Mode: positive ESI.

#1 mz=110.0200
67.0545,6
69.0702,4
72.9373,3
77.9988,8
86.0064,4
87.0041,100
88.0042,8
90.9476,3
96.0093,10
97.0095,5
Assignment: Unassigned. Eluted at 4.6 min.

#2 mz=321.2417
67.0546,33 "C5H7+"
79.0544,26 "C6H7+"
81.0701,54 "C6H9+"
83.0857,25 "C6H11+"
91.0543,23 "C7H7+"
93.0699,41 "C7H9+"
95.0855,53 "C7H11+"
105.0699,25 "C8H9+"
107.0856,36 "C8H11+"
119.0855,35 "C9H11+"
121.1012,27 "C9H13+"
131.0855,24 "C10H11+"
133.1013,39 "C10H13+"
135.1168,53 "C10H15+"
137.0598,20 "C8H9O2+"
147.1170,28 "C11H15+"
161.1322,21 "C12H17+"
303.2314,100 "C20H31O2+ loss of H2O"
Assignment: Ion C20H33O3+, likely [M+H]+ of C20H32O3; structure open. Eluted at 3.7 min.

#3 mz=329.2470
67.0545,33 "C5H7+"
73.0286,42 "C3H5O2+"
81.0700,49 "C6H9+"
89.0597,68
91.0543,44 "C7H7+"
93.0699,32 "C7H9+"
95.0855,43 "C7H11+"
105.0699,29 "C8H9+"
107.0856,34 "C8H11+"
117.0699,45 "C9H9+"
119.0857,35 "C9H11+"
121.1011,35 "C9H13+"
131.0856,48 "C10H11+"
133.0860,40
133.1011,32 "C10H13+"
145.1010,36 "C11H13+"
159.1172,30 "C12H15+"
329.2468,100 "C22H33O2+ precursor"
Assignment: Ion formula C22H33O2+; adduct and structure open. Eluted at 4.5 min.

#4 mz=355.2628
81.0700,9 "C6H9+"
89.0597,7
95.0855,7 "C7H11+"
107.0855,8 "C8H11+"
109.1012,7 "C8H13+"
121.1012,7 "C9H13+"
145.1012,57 "C11H13+"
147.1168,9 "C11H15+"
149.1326,25 "C11H17+"
199.1481,11 "C15H19+"
201.1638,6 "C15H21+"
213.1640,8 "C16H21+"
215.1796,7 "C16H23+"
245.1536,7 "C16H21O2+"
309.2570,100 "C23H33+ loss of CH2O2"
310.2603,10
337.2522,13 "C24H33O+ loss of H2O"
355.2634,73 "C24H35O2+ precursor"
Assignment: Ion formula C24H35O2+; adduct and structure open. Likely class: Steroids and steroid derivatives. Eluted at 3.8 min.

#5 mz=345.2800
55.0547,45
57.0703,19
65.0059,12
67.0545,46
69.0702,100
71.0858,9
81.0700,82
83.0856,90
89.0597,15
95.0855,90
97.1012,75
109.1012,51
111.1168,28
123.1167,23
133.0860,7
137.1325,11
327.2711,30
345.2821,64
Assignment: Unassigned. Eluted at 4.5 min.

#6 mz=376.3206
81.0700,41 "C6H9+"
83.0856,14 "C6H11+"
93.0698,11 "C7H9+"
95.0855,44 "C7H11+"
107.0855,18 "C8H11+"
109.1012,32 "C8H13+"
121.1012,25 "C9H13+"
123.1169,13 "C9H15+"
135.1168,42 "C10H15+"
149.1326,44 "C11H17+"
163.1482,30 "C12H19+"
177.1639,16 "C13H21+"
181.1222,12 "C11H17O2+"
195.1380,22 "C12H19O2+"
249.1848,15 "C16H25O2+"
263.2004,12 "C17H27O2+"
359.2946,58 "C24H39O2+ loss of NH3"
376.3211,100 "C24H42NO2+ precursor"
Assignment: Ion formula C24H42NO2+; adduct and structure open. Likely class: Steroids and steroid derivatives. Eluted at 3.2 min.

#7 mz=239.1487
73.0287,18 "C3H5O2+"
87.0442,4 "C4H7O2+"
89.0597,100 "C4H9O2+"
133.0860,33 "C6H13O3+"
151.0960,4
177.1121,3
195.1227,11 "C8H19O5+ loss of C2H4O"
239.1488,5 "C10H23O6+ precursor"
Assignment: Ion formula C10H23O6+; adduct and structure open. Eluted at 4.3 min.

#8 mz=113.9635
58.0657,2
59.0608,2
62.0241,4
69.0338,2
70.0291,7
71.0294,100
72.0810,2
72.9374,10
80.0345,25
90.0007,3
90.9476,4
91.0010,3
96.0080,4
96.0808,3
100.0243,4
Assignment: Unknown. Eluted at 4.5 min.

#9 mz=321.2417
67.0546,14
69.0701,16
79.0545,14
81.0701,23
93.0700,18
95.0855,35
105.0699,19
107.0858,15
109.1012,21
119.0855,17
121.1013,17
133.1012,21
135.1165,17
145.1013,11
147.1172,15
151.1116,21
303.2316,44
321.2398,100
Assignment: Not annotated. Eluted at 4.3 min.

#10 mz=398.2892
67.0545,65 "C5H7+"
79.0543,66 "C6H7+"
81.0700,88 "C6H9+"
91.0542,85 "C7H7+"
93.0699,77 "C7H9+"
95.0854,73 "C7H11+"
105.0698,71 "C8H9+"
107.0854,75 "C8H11+"
117.0698,55 "C9H9+"
119.0855,71 "C9H11+"
121.1011,100 "C9H13+"
131.0855,95 "C10H11+"
133.1012,66 "C10H13+"
145.1012,70 "C11H13+"
147.1168,63 "C11H15+"
171.1166,84 "C13H15+"
335.2553,78
379.2454,98
Assignment: Ion formula C22H40NO5+; adduct and structure open. Eluted at 3.5 min.

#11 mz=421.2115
108.0807,10 "C7H10N+"
226.1227,10 "C15H16NO+"
236.1070,15 "C16H14NO+"
243.1491,14 "C15H19N2O+"
254.1175,21 "C16H16NO2+"
288.1382,28 "C20H18NO+"
303.1695,29 "C17H23N2O3+"
316.1692,20 "C22H22NO+"
319.1201,13 "C20H17NO3+•"
321.1717,8
344.1640,9 "C23H22NO2+ loss of C2H7NO2"
348.1593,31 "C22H22NO3+ loss of C3H7NO"
348.1961,13 "C23H26NO2+ loss of C2H3NO2"
361.1913,100 "C23H25N2O2+ loss of C2H4O2"
362.1945,11
376.1907,33 "C24H26NO3+ loss of CH3NO"
404.1855,43 "C25H26NO4+ loss of NH3"
421.2132,50 "C25H29N2O4+ precursor"
Assignment: Tentative composition C25H29N2O4+. Eluted at 3.6 min.

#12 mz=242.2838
57.0704,36 "C4H9+"
58.0737,1
69.0701,1
71.0858,28 "C5H11+"
72.0023,1
83.0854,2 "C6H11+"
85.1013,18 "C6H13+"
95.0856,1
101.0760,1
131.9740,1
159.9694,2
171.1161,1
177.9795,1
242.2840,100 "C16H36N+ precursor"
Assignment: Ion formula C16H36N+; adduct and structure open. Eluted at 4.6 min.

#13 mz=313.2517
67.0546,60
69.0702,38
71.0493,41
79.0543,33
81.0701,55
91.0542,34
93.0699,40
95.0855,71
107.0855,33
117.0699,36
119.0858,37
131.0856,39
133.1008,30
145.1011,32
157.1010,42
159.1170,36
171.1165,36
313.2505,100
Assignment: Unknown. Eluted at 4.4 min.

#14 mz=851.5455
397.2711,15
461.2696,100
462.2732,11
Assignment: No confident match or formula. Eluted at 3.8 min.

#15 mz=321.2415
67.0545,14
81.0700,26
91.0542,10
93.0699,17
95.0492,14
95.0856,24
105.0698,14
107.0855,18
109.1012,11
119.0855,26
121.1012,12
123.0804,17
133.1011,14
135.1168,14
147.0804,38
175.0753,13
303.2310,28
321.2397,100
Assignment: Not annotated. Eluted at 4.0 min.

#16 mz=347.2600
67.0545,33 "C5H7+"
71.0494,100 "C4H7O+"
81.0700,56 "C6H9+"
93.0699,41 "C7H9+"
95.0855,55 "C7H11+"
97.0648,40 "C6H9O+"
105.0700,33 "C8H9+"
107.0856,44 "C8H11+"
117.0698,34 "C9H9+"
119.0856,44 "C9H11+"
121.1012,36 "C9H13+"
131.0856,40 "C10H11+"
133.1012,36 "C10H13+"
145.1011,36 "C11H13+"
159.1168,33 "C12H15+"
185.1325,35 "C14H17+"
311.2357,42 "C22H31O+ loss of 2 H2O"
329.2477,42 "C22H33O2+ loss of H2O"
Assignment: Ion formula C22H35O3+; adduct and structure open. Eluted at 3.3 min.

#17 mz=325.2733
55.0547,23 "C4H7+"
57.0703,29 "C4H9+"
69.0702,82 "C5H9+"
71.0858,21 "C5H11+"
81.0700,54 "C6H9+"
83.0857,34 "C6H11+"
95.0855,61 "C7H11+"
97.1012,20 "C7H13+"
101.0598,100
109.1012,37 "C8H13+"
111.1169,25 "C8H15+"
121.1012,48 "C9H13+"
123.1168,25 "C9H15+"
127.0754,27 "C7H11O2+"
129.0546,84
135.1168,24 "C10H15+"
181.1223,29 "C11H17O2+"
307.2626,38 "C20H35O2+ loss of H2O"
Assignment: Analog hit: FA 16:1 | [M+H]+ | delta +70.0419 | +C4H6O. 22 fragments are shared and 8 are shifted. Formula C20H36O3, [M+H]+. The formula is firmer than the structure. Eluted at 4.1 min.

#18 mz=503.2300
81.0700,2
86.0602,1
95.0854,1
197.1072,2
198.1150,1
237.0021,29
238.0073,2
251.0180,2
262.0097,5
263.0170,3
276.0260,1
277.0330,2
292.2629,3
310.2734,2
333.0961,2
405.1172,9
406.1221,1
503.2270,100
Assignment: Unassigned. Eluted at 4.0 min.

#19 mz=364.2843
67.0546,41 "C5H7+"
71.0494,100 "C4H7O+"
79.0544,37 "C6H7+"
81.0700,53 "C6H9+"
91.0542,54 "C7H7+"
93.0699,47 "C7H9+"
95.0855,43 "C7H11+"
97.0648,26 "C6H9O+"
105.0699,35 "C8H9+"
107.0854,30 "C8H11+"
117.0699,36 "C9H9+"
119.0855,39 "C9H11+"
121.1011,30 "C9H13+"
131.0856,37 "C10H11+"
133.1013,29 "C10H13+"
143.0858,24 "C11H11+"
145.1013,25 "C11H13+"
159.1172,23 "C12H15+"
Assignment: Ion formula C22H38NO3+; adduct and structure open. Eluted at 4.4 min.

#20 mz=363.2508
57.0704,10
67.0546,10 "C5H7+"
71.0495,10 "C4H7O+"
79.0545,12 "C6H7+"
81.0699,19 "C6H9+"
91.0543,9 "C7H7+"
93.0700,15 "C7H9+"
95.0855,12 "C7H11+"
105.0701,8 "C8H9+"
117.0698,7 "C9H9+"
119.0855,10 "C9H11+"
121.1010,7 "C9H13+"
131.0856,10 "C10H11+"
133.1012,8 "C10H13+"
145.1014,7 "C11H13+"
147.1167,9 "C11H15+"
149.0233,10
363.2512,100 "C22H35O4+ precursor"
Assignment: Level 3: related to the [M+H]+ ion of Oxandrolone, CC12COC(=O)CC1CCC1C2CCC2(C)C1CCC2(C)O, with +C3H4O (+56.0262 Da). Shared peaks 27, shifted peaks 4. That gives C22H34O4 ([M+H]+). The link is tentative. Eluted at 4.4 min.

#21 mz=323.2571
67.0545,12 "C5H7+"
69.0337,27 "C4H5O+"
69.0701,28 "C5H9+"
81.0699,45 "C6H9+"
83.0855,17 "C6H11+"
85.0648,13 "C5H9O+"
95.0854,47 "C7H11+"
97.1011,15 "C7H13+"
107.0854,16 "C8H11+"
109.1011,52 "C8H13+"
121.1011,18 "C9H13+"
123.1167,56 "C9H15+"
127.0752,100 "C7H11O2+"
135.1167,13 "C10H15+"
149.1325,13 "C11H17+"
153.0909,38 "C9H13O2+"
305.2464,13 "C20H33O2+ loss of H2O"
323.2574,44 "C20H35O3+ precursor"
Assignment: Ion formula C20H35O3+; adduct and structure open. Eluted at 3.5 min.

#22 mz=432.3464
81.0701,49 "C6H9+"
89.0597,100
93.0702,23 "C7H9+"
95.0855,47 "C7H11+"
97.0651,23 "C6H9O+"
105.0702,23 "C8H9+"
107.0856,42 "C8H11+"
109.1010,39 "C8H13+"
119.0856,27 "C9H11+"
121.1014,27 "C9H13+"
133.0859,71
133.1015,26 "C10H13+"
159.1173,26 "C12H15+"
286.1430,24
397.3115,91 "C27H41O2+ loss of H2O + NH3"
413.3075,23
414.3408,51
432.3474,54 "C27H46NO3+ precursor"
Assignment: Ion formula C27H46NO3+; adduct and structure open. Eluted at 3.5 min.

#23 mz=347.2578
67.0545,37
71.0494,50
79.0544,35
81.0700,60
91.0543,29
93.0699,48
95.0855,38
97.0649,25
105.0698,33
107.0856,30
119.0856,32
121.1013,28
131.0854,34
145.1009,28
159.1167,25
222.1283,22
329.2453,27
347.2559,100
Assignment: Unknown. Eluted at 4.3 min.

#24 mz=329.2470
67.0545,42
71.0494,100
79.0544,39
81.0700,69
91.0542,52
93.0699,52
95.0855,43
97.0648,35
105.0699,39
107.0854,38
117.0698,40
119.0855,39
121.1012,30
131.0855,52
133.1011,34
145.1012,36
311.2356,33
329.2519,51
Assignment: No annotation. Eluted at 4.3 min.

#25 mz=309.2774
55.0546,29 "C4H7+"
57.0703,69 "C4H9+"
69.0702,88 "C5H9+"
71.0858,51 "C5H11+"
81.0700,65 "C6H9+"
83.0856,100 "C6H11+"
95.0855,80 "C7H11+"
97.1012,83 "C7H13+"
109.1011,73 "C8H13+"
111.1168,48 "C8H15+"
121.1012,34 "C9H13+"
123.1168,54 "C9H15+"
135.1169,27 "C10H15+"
137.1326,28 "C10H17+"
147.1167,32 "C11H15+"
161.1323,29 "C12H17+"
273.2571,28 "C20H33+ loss of 2 H2O"
291.2672,26 "C20H35O+ loss of H2O"
Assignment: Ion formula C20H37O2+; adduct and structure open. Eluted at 4.5 min.

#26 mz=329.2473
67.0545,34 "C5H7+"
71.0494,39 "C4H7O+"
79.0544,28 "C6H7+"
81.0700,57 "C6H9+"
89.0598,28
91.0543,27 "C7H7+"
93.0699,33 "C7H9+"
95.0856,52 "C7H11+"
105.0700,29 "C8H9+"
107.0856,30 "C8H11+"
117.0698,27 "C9H9+"
119.0857,28 "C9H11+"
121.1011,31 "C9H13+"
131.0855,48 "C10H11+"
133.1011,30 "C10H13+"
145.1014,37 "C11H13+"
159.1169,35 "C12H15+"
329.2473,100 "C22H33O2+ precursor"
Assignment: Ion formula C22H33O2+; adduct and structure open. Eluted at 3.9 min.

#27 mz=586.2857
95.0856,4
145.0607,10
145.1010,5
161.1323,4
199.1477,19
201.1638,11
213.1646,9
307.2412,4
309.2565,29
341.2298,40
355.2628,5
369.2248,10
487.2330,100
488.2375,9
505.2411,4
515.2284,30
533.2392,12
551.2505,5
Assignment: Unassigned. Eluted at 4.0 min.

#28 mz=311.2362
67.0546,34 "C5H7+"
71.0494,100 "C4H7O+"
73.0287,23
79.0544,41 "C6H7+"
81.0700,36 "C6H9+"
89.0598,27
91.0542,56 "C7H7+"
93.0699,46 "C7H9+"
95.0855,43 "C7H11+"
97.0648,45 "C6H9O+"
117.0699,36 "C9H9+"
121.1011,27 "C9H13+"
129.0699,38 "C10H9+"
131.0856,28 "C10H11+"
141.0697,23 "C11H9+"
143.0855,33 "C11H11+"
169.1012,23 "C13H13+"
311.2363,63 "C22H31O+ precursor"
Assignment: Ion formula C22H31O+; adduct and structure open. Eluted at 3.7 min.

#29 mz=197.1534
55.0547,9 "C4H7+"
57.0703,7 "C4H9+"
69.0702,6 "C5H9+"
73.0286,11 "C3H5O2+"
81.0700,84 "C6H9+"
95.0855,39 "C7H11+"
97.1012,25 "C7H13+"
105.0699,25 "C8H9+ loss of C4H12O2"
119.0855,16 "C9H11+ loss of C3H10O2"
121.1012,12 "C9H13+ loss of C3H8O2"
133.1011,8 "C10H13+ loss of C2H8O2"
135.1168,16 "C10H15+ loss of C2H6O2"
137.1325,73 "C10H17+ loss of C2H4O2"
151.1483,9 "C11H19+ loss of CH2O2"
161.1325,100 "C12H17+ loss of 2 H2O"
179.1430,74 "C12H19O+ loss of H2O"
180.1461,5
197.1539,13 "C12H21O2+ precursor"
Assignment: Ion formula C12H21O2+; adduct and structure open. Eluted at 4.1 min.

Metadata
Source given for the study: environmental samples
Instrument: Q Exactive
Preparation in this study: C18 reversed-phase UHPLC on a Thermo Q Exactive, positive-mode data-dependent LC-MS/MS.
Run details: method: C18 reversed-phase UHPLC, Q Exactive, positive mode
Project: EMP 500 Metabolomics
Repository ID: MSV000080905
